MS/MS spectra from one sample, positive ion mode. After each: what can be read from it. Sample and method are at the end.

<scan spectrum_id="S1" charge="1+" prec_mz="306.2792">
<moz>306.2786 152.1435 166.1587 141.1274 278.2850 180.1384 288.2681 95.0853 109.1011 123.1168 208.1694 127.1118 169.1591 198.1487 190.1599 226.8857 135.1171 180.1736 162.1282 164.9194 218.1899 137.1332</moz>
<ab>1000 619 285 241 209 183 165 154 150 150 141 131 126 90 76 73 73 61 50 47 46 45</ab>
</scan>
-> Ion formula C20H36NO+; adduct and structure open. Estimated probability 0.98. Observed at 1314 s.
Annotated peaks: 306.2786 C20H36NO+ (precursor); 288.2681 C20H34N+ (loss of H2O); 278.2850 C19H36N+ (loss of CO); 218.1899 C15H24N+ (loss of C5H12O); 208.1694 C13H22NO+ (loss of C7H14); 190.1599 C13H20N+; 180.1384 C11H18NO+; 169.1591 C11H21O+; 166.1587 C11H20N+; 162.1282 C11H16N+; 152.1435 C10H18N+; 141.1274 C9H17O+; 137.1332 C10H17+; 135.1171 C10H15+; 127.1118 C8H15O+; 123.1168 C9H15+; 109.1011 C8H13+; 95.0853 C7H11+

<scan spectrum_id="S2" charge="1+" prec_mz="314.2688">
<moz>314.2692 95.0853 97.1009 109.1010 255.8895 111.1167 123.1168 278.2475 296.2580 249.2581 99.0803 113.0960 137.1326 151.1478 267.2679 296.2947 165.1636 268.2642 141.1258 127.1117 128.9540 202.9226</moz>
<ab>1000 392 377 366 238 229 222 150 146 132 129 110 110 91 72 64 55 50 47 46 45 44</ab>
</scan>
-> Likely formula C18H35NO3 ([M+H]+, ion C18H36NO3+). Estimated probability 0.81. Observed at 1372 s.
Annotated peaks: 314.2692 C18H36NO3+ (precursor); 296.2580 C18H34NO2+ (loss of H2O); 278.2475 C18H32NO+ (loss of 2 H2O); 268.2642 C17H34NO+ (loss of CH2O2); 165.1636 C12H21+; 151.1478 C11H19+; 137.1326 C10H17+; 127.1117 C8H15O+; 123.1168 C9H15+; 113.0960 C7H13O+; 111.1167 C8H15+; 109.1010 C8H13+; 99.0803 C6H11O+; 97.1009 C7H13+; 95.0853 C7H11+

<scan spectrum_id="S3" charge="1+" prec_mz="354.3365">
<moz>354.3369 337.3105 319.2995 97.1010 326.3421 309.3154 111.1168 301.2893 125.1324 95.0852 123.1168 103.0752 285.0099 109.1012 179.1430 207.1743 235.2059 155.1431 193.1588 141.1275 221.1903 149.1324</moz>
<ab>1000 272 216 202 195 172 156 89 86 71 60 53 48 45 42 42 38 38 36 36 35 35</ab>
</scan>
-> Ion formula C22H44NO2+; adduct and structure open. Estimated probability 0.99. Observed at 1432 s.
Annotated peaks: 354.3369 C22H44NO2+ (precursor); 337.3105 C22H41O2+ (loss of NH3); 326.3421 C21H44NO+ (loss of CO); 319.2995 C22H39O+ (loss of H2O + NH3); 309.3154 C21H41O+ (loss of CH3NO); 301.2893 C22H37+ (loss of 2 H2O + NH3); 193.1588 C13H21O+; 179.1430 C12H19O+; 155.1431 C10H19O+; 149.1324 C11H17+; 141.1275 C9H17O+; 125.1324 C9H17+; 123.1168 C9H15+; 111.1168 C8H15+; 109.1012 C8H13+; 103.0752 C5H11O2+; 97.1010 C7H13+; 95.0852 C7H11+

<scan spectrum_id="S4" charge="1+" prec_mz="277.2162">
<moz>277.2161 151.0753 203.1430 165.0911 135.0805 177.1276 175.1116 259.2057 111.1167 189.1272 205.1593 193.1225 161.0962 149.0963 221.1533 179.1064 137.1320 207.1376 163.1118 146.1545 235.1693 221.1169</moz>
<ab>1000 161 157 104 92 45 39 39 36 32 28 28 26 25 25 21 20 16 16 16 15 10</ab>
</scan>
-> Ion formula C18H29O2+; adduct and structure open. Estimated probability 1.00. Observed at 1290 s.
Annotated peaks: 277.2161 C18H29O2+ (precursor); 259.2057 C18H27O+ (loss of H2O); 235.1693 C15H23O2+ (loss of C3H6); 221.1533 C14H21O2+ (loss of C4H8); 207.1376 C13H19O2+ (loss of C5H10); 205.1593 C14H21O+ (loss of C4H8O); 203.1430 C14H19O+ (loss of C4H10O); 193.1225 C12H17O2+ (loss of C6H12); 189.1272 C13H17O+ (loss of C5H12O); 179.1064 C11H15O2+ (loss of C7H14); 177.1276 C12H17O+; 175.1116 C12H15O+; 165.0911 C10H13O2+; 163.1118 C11H15O+; 161.0962 C11H13O+; 151.0753 C9H11O2+; 149.0963 C10H13O+; 137.1320 C10H17+; 135.0805 C9H11O+; 111.1167 C8H15+

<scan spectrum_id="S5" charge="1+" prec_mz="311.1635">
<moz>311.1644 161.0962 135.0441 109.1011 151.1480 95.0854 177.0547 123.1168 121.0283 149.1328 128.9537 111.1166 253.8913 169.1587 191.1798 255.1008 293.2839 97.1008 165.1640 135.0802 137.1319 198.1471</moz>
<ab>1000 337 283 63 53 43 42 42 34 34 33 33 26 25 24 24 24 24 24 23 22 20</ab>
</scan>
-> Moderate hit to Avobenzone, COc1ccc(C(=O)CC(=O)c2ccc(C(C)(C)C)cc2)cc1; C20H22O3 as [M+H]+. The formula is firmer than the structure. Belongs to Phenylpropanoids and polyketides > Linear 1,3-diarylpropanoids. Observed at 1278 s.
Annotated peaks: 311.1644 C20H23O3+ (precursor); 255.1008 C16H15O3+ (loss of C4H8); 177.0547 C10H9O3+; 161.0962 C11H13O+; 149.1328 C11H17+; 137.1319 C10H17+; 135.0441 C8H7O2+; 123.1168 C9H15+; 111.1166 C8H15+; 109.1011 C8H13+; 97.1008 C7H13+; 95.0854 C7H11+

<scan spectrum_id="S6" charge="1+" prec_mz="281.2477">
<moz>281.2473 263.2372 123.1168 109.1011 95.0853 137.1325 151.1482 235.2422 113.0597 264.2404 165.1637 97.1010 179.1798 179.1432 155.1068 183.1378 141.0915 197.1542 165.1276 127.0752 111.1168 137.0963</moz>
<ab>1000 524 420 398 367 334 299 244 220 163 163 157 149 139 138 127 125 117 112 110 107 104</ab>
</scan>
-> Ion formula C18H33O2+; adduct and structure open. Estimated probability 1.00. Observed at 1363 s.
Annotated peaks: 281.2473 C18H33O2+ (precursor); 263.2372 C18H31O+ (loss of H2O); 235.2422 C17H31+ (loss of CH2O2); 197.1542 C12H21O2+ (loss of C6H12); 183.1378 C11H19O2+ (loss of C7H14); 179.1798 C13H23+; 179.1432 C12H19O+; 165.1637 C12H21+; 165.1276 C11H17O+; 155.1068 C9H15O2+; 151.1482 C11H19+; 141.0915 C8H13O2+; 137.1325 C10H17+; 137.0963 C9H13O+; 127.0752 C7H11O2+; 123.1168 C9H15+; 113.0597 C6H9O2+; 111.1168 C8H15+; 109.1011 C8H13+; 97.1010 C7H13+; 95.0853 C7H11+

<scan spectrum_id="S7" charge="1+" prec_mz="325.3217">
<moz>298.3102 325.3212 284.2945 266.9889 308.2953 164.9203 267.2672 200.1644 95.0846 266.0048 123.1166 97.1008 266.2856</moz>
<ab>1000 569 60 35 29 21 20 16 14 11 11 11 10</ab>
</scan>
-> Ion formula C20H41N2O+; adduct and structure open. Estimated probability 0.98. Observed at 1287 s.
Annotated peaks: 325.3212 C20H41N2O+ (precursor); 298.3102 C19H40NO+ (loss of HCN); 284.2945 C18H38NO+ (loss of C2H3N)

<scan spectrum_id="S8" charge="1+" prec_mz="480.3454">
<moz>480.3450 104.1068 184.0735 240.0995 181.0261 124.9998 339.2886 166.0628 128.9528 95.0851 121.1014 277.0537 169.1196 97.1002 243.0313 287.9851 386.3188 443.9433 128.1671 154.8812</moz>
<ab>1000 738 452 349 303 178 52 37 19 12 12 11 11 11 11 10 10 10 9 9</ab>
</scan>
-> Likely formula C24H50NO6P ([M+H]+, ion C24H51NO6P+). Class: Glycerophospholipids. Estimated probability 0.97. Observed at 1340 s.
Annotated peaks: 480.3450 C24H51NO6P+ (precursor); 339.2886 C21H39O3+; 240.0995 C8H19NO5P+; 184.0735 C5H15NO4P+; 181.0261 C5H10O5P+; 166.0628 C5H13NO3P+; 124.9998 C2H6O4P+; 104.1068 C5H14NO+

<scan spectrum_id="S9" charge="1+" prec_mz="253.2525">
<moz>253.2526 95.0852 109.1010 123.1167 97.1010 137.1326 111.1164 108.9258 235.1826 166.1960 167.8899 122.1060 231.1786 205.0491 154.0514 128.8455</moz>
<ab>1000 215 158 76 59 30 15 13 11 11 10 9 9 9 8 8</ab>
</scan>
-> Ion formula C17H33O+; adduct and structure open. Estimated probability 1.00. Observed at 1384 s.
Annotated peaks: 253.2526 C17H33O+ (precursor); 137.1326 C10H17+; 123.1167 C9H15+; 111.1164 C8H15+; 109.1010 C8H13+; 97.1010 C7H13+; 95.0852 C7H11+

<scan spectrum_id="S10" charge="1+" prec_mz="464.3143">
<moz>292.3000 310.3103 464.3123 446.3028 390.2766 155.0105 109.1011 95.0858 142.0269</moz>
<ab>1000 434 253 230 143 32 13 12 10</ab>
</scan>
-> Lipid LPE O-18:2 (C23H46NO6P, [M+H]+); chains and positions are not fixed. Estimated probability 0.94. Observed at 1404 s.
Annotated peaks: 464.3123 C23H47NO6P+ (precursor); 446.3028 C23H45NO5P+ (loss of H2O); 390.2766 C20H41NO4P+ (loss of C3H6O2); 310.3103 C20H40NO+; 292.3000 C20H38N+

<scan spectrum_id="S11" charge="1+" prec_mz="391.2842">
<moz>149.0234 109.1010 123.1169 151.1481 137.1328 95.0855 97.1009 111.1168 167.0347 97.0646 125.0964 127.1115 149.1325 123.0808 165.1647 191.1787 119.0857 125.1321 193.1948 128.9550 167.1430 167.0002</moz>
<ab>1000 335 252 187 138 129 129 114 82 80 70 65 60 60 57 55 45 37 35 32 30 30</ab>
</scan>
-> Likely formula C24H38O4 ([M+H]+, ion C24H39O4+). Estimated probability 1.00. Observed at 1370 s.
Annotated peaks: 191.1787 C14H23+; 167.0347 C8H7O4+; 165.1647 C12H21+; 151.1481 C11H19+; 149.1325 C11H17+; 149.0234 C8H5O3+; 137.1328 C10H17+; 127.1115 C8H15O+; 125.0964 C8H13O+; 123.1169 C9H15+; 123.0808 C8H11O+; 119.0857 C9H11+; 111.1168 C8H15+; 109.1010 C8H13+; 97.1009 C7H13+; 97.0646 C6H9O+; 95.0855 C7H11+

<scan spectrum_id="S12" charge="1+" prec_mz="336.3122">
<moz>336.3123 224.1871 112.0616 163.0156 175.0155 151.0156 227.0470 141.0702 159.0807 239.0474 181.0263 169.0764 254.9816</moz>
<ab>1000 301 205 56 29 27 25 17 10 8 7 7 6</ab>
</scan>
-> Likely formula C19H37N5 ([M+H]+, ion C19H38N5+). Class: Triazines. Estimated probability 0.98. Observed at 1414 s.
Annotated peaks: 336.3123 C19H38N5+ (precursor); 224.1871 C11H22N5+; 141.0702 C11H9+
Possible structures for C19H37N5 [M+H]+ (probability): CC(C)(C)CC(C)(C)Nc1ncnc(NC(C)(C)CC(C)(C)C)n1 (39%); 2-N,4-N-bis(2-ethylhexyl)-1,3,5-triazine-2,4-diamine, CCCCC(CC)CNc1ncnc(NCC(CC)CCCC)n1 (6%); CCC(C)(C)C(C)(C)Nc1ncnc(NC(C)(C)C(C)(C)CC)n1 (5%); none of these (50%)

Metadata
Species: Homo sapiens
MS platform: LTQ Orbitrap Velos
Preparation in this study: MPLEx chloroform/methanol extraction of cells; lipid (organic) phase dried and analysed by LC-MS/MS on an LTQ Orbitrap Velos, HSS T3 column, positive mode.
Treatment: mock infection (no virus)
Method: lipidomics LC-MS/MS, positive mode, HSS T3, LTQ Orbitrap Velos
Time: 36 h
Material: primary lung fibroblasts
Data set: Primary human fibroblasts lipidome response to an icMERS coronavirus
